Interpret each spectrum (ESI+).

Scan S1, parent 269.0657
strong (>30%): 149.0233 [C8H5O3+] 193.0496 [C10H9O4+]
medium (5-30%): 103.0388 [C4H7O3+]
weak (<5%): 167.0337 [C8H7O4+] 269.0641 [precursor]
Result: Composition C12H13O7+; not identified further. Class: Benzene and substituted derivatives. RT = 669 s

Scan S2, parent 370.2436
strong (>30%): 103.0752 [C5H11O2+] 117.0546 [C5H9O3+]
medium (5-30%): 59.0490 [C3H7O+] 87.0439 [C4H7O2+]
weak (<5%): 118.0579
Result: Likely formula C16H32O8 ([M+NH4]+, ion C16H36NO8+). RT = 711 s

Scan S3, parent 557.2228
strong (>30%): 193.0496 [C10H9O4+] 295.1176 [C15H19O6+]
medium (5-30%): 59.0490 [C3H7O+] 89.0595 [C4H9O2+] 149.0233 [C8H5O3+] 189.0546 [C11H9O3+] 233.0809 [C13H13O4+] 251.0917 [C13H15O5+] 255.0863 [C12H15O6+] 281.1021 [C14H17O6+] 309.1331 [C16H21O6+]
weak (<5%): 75.0439 [C3H7O2+] 133.0860 143.0338 [C6H7O4+] 237.0756
Result: Likely formula C26H36O13 ([M+H]+, ion C26H37O13+). This ion alone may not settle the call. RT = 732 s

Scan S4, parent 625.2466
strong (>30%): 273.0945 [C10H18NaO7+] 393.1518 [C18H26NaO8+] 509.1630 [C22H30NaO12+] 625.2469 [precursor]
medium (5-30%): 129.0520 [C4H10NaO3+] 157.0833 [C6H14NaO3+] 227.0891 [C9H16NaO5+] 245.0632 [C8H14NaO7+] 255.0837 [C10H16NaO6+] 274.0973 277.0682 [C12H14NaO6+] 343.1355 [C14H24NaO8+] 361.1468 [C14H26NaO9+] 371.1682 [C16H28NaO8+] 375.1393 393.0808 394.1548 419.1676 [C20H28NaO8+] 463.1604 510.1664
weak (<5%): 142.0860 193.0489 259.0784 394.0846 420.1705 421.1857 [C22H29O8+] 459.2217 464.1647
Result: Likely formula C28H42O14 ([M+Na]+, ion C28H42NaO14+). Class: Benzene and substituted derivatives. RT = 740 s

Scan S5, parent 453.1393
strong (>30%): 149.0234 [C8H5O3+] 193.0496 [C10H9O4+] 217.0860 [C13H13O3+] 269.0658 [C12H13O7+] 337.1284 [C17H21O7+]
medium (5-30%): 69.0697 [C5H9+] 103.0388 [C4H7O3+] 167.0340 [C8H7O4+] 235.0966 [C13H15O4+] 253.1072 [C13H17O5+] 293.1021 [C15H17O6+]
weak (<5%): 185.0809 [C9H13O4+]
Result: Tentative composition C21H25O11+. RT = 741 s

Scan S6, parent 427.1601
strong (>30%): 59.0490 [C3H7O+] 149.0233 [C8H5O3+] 207.0652 [C11H11O4+]
medium (5-30%): 103.0752 [C5H11O2+] 131.0702 [C6H11O3+] 297.0967 [C14H17O7+] 337.1283 [C17H21O7+]
weak (<5%): 189.0550 [C11H9O3+]
Result: Likely formula C20H26O10 ([M+H]+, ion C20H27O10+). RT = 760 s.
Structure candidates for C20H26O10 [M+H]+, most likely first: CC(C)(OC(=O)c1ccc(C(=O)OC(C)(C)C(=O)OCCO)cc1)C(=O)OCCO, p=5%; COC(=O)C1=C(OC)C(C(=O)OC)C2(C)C(C(=O)OC)=C(OC)C(C(=O)OC)C12C, p=5%; something else, p=90%

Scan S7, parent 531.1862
strong (>30%): 149.0234 [C8H5O3+] 189.0547 [C11H9O3+] 193.0496 [C10H9O4+] 341.0657 [C18H13O7+] 385.0920 [C20H17O8+] 429.1181 [C22H21O9+]
medium (5-30%): 133.0284 [C8H5O2+] 171.0440 [C11H7O2+] 175.0390 [C10H7O3+] 233.0809 [C13H13O4+] 255.0866 [C12H15O6+] 281.1022 [C14H17O6+] 359.0763 [C18H15O8+] 473.1438 [C24H25O10+]
weak (<5%): 143.0492 [C10H7O+] 177.0545
Result: Tentative composition C27H31O11+. RT = 765 s

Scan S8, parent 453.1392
strong (>30%): 149.0234 [C8H5O3+]
medium (5-30%): 69.0697 [C5H9+] 99.0075 [C4H3O3+] 185.0809 [C9H13O4+] 193.0496 [C10H9O4+] 217.0861 [C13H13O3+] 235.0966 [C13H15O4+] 269.0658 [C12H13O7+]
weak (<5%): 167.0341 [C8H7O4+] 377.1228
Result: Tentative composition C21H25O11+. RT = 797 s

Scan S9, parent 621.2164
strong (>30%): 255.0840 [C10H16NaO6+] 353.1570 [C16H26NaO7+] 389.1206 [C18H22NaO8+] 407.1312 [C18H24NaO9+]
medium (5-30%): 139.0002 [C4H4NaO4+] 149.0233 [C8H5O3+] 157.0835 [C6H14NaO3+] 189.0546 [C11H9O3+] 193.0495 [C10H9O4+] 227.0528 [C8H12NaO6+] 237.0734 [C10H14NaO5+] 241.0317 [C8H10NaO7+] 256.0878 291.0475 [C12H12NaO7+] 341.0660 [C18H13O7+] 349.1257 [C16H22NaO7+] 393.1140 403.1749 [C22H27O7+] 408.1353 447.1269 [C20H24NaO10+] 505.1307 [C22H26NaO12+] 506.1331 563.2123 [C28H35O12+] 621.2151 [precursor]
weak (<5%): 139.0730 295.0823 339.1050 [C14H20NaO8+] 342.0673 354.1607 385.0944 [C11H22NaO13+] 390.1245 491.1069 541.2910 549.1855
Result: Likely formula C28H38O14 ([M+Na]+, ion C28H38NaO14+). Class: Carboxylic acids and derivatives. RT = 845 s

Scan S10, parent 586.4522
strong (>30%): 59.0490 [C3H7O+] 117.0909 [C6H13O2+]
medium (5-30%): 115.0751 [C6H11O2+] 131.0702 [C6H11O3+] 149.0234 [C8H5O3+] 175.1334 [C9H19O3+] 193.0495 [C10H9O4+] 207.0642 [C11H11O4+]
weak (<5%): 57.0334 60.0524 99.0801 [C6H11O+] 103.0752 [C5H11O2+] 118.0942 135.1006 217.0849
Result: Likely formula C29H60O10 ([M+NH4]+, ion C29H64NO10+). Class: Organooxygen compounds. RT = 857 s.
Structure candidates for C29H60O10 [M+NH4]+, most likely first: CCOC(C)COC(C)COC(C)COC(C)COC(C)COC(C)COC(C)COC(C)COC(C)CO, p=45%; CCOCC(C)OCC(C)OCC(C)OCC(C)OCC(C)OCC(C)OCC(C)OCC(C)OCC(C)O, p=24%; something else, p=31%

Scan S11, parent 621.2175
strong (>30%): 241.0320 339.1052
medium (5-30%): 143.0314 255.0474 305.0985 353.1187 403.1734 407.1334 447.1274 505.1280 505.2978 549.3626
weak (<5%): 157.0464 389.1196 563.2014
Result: No annotation. RT = 859 s

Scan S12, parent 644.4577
strong (>30%): 59.0490 [C3H7O+] 117.0546 [C5H9O3+]
medium (5-30%): 149.0240 [C8H5O3+] 193.0495 [C10H9O4+]
weak (<5%): 77.0594 [C3H9O2+] 117.0907 193.0124
Result: Likely formula C31H62O12 ([M+NH4]+, ion C31H66NO12+). RT = 882 s

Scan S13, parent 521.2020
strong (>30%): 149.0235 [C8H5O3+] 217.0861 [C13H13O3+] 269.0659 [C12H13O7+]
medium (5-30%): 69.0698 [C5H9+] 99.0075 [C4H3O3+] 103.0389 [C4H7O3+] 167.0340 [C8H7O4+] 193.0497 [C10H9O4+] 235.0965 [C13H15O4+] 253.1073 [C13H17O5+] 337.1285 [C17H21O7+]
weak (<5%): 185.0811 [C9H13O4+]
Result: Tentative composition C26H33O11+. RT = 904 s

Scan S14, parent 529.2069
strong (>30%): 149.0232 [C8H5O3+]
medium (5-30%): 189.0545 [C11H9O3+] 193.0494 [C10H9O4+] 207.0649 [C11H11O4+] 217.0858 [C13H13O3+] 233.0806 [C13H13O4+] 253.1069 [C13H17O5+] 341.0655 [C18H13O7+] 385.0914 [C20H17O8+]
weak (<5%): 69.0697 133.0283 171.0439 [C11H7O2+] 199.0751 [C13H11O2+] 261.1120 [C15H17O4+] 279.1221 [C15H19O5+]
Result: Tentative composition C28H33O10+. RT = 923 s

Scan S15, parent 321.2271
strong (>30%): 87.0439 [C4H7O2+] 89.0595 [C4H9O2+]
medium (5-30%): 57.0697 [C4H9+] 59.0491 [C3H7O+] 69.0698 [C5H9+] 73.0647 [C4H9O+] 83.0855 [C6H11+] 101.0959 [C6H13O+] 103.0387 [C4H7O3+] 103.0751 [C5H11O2+] 107.0702 [C4H11O3+] 131.1066 [C7H15O2+] 145.1222 [C8H17O2+] 149.0235 167.0335 178.9846 203.1277 [C10H19O4+] 217.0861 253.1072
weak (<5%): 55.0544 [C4H7+] 75.0439 131.0701 [C6H11O3+] 133.1018 189.0540 193.0493
Result: Likely formula C16H32O6 ([M+H]+, ion C16H33O6+). Class: Carboxylic acids and derivatives. RT = 1012 s.
Structure candidates for C16H32O6 [M+H]+, most likely first: 2-(2-butoxyethoxy)ethyl 2-(2-butoxyethoxy)acetate, CCCCOCCOCCOC(=O)COCCOCCCC, p=12%; CCCCOCCOCCOCC(=O)OCCOCCCC (in silico), p=8%; something else, p=80%

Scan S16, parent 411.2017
strong (>30%): 149.0234 [C8H5O3+] 235.0967 [C13H15O4+]
medium (5-30%): 69.0697 [C5H9+] 167.0338 [C8H7O4+]
weak (<5%): 103.0388
Result: Tentative composition C21H31O8+. RT = 1035 s

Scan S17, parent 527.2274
strong (>30%): 149.0234 [C8H5O3+] 217.0859 [C13H13O3+]
medium (5-30%): 69.0696 [C5H9+] 189.0548 [C11H9O3+] 207.0652 [C11H11O4+] 235.0965 [C13H15O4+] 253.1073 [C13H17O5+] 383.1125 [C21H19O7+] 401.1221 [C21H21O8+]
weak (<5%): 167.0331 199.0747 [C13H11O2+] 373.0898
Result: Tentative composition C29H35O9+. RT = 1077 s

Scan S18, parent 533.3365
strong (>30%): 98.9840 [H4O4P+]
medium (5-30%): 116.9949 155.0470 [C4H12O4P+]
weak (<5%): 149.0231 211.0152 211.1093 270.8912
Result: Composition C24H55O8P2+; not identified further. Class: Organic phosphoric acids and derivatives. RT = 1093 s.
Structure candidates for C12H27O4P [2M+H]+, most likely first: Tributyl phosphate, CCCCOP(=O)(OCCCC)OCCCC, p=30%; Triisobutyl phosphate, CC(C)COP(=O)(OCC(C)C)OCC(C)C, p=9%; something else, p=61%

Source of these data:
Source given for the study: environmental samples
Mass spectrometer: Q Exactive
Preparation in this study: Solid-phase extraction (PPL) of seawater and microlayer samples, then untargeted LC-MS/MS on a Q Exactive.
Material: filter
Extract: solid-phase extraction (PPL)
Setting: seaspray mesocosm
Project: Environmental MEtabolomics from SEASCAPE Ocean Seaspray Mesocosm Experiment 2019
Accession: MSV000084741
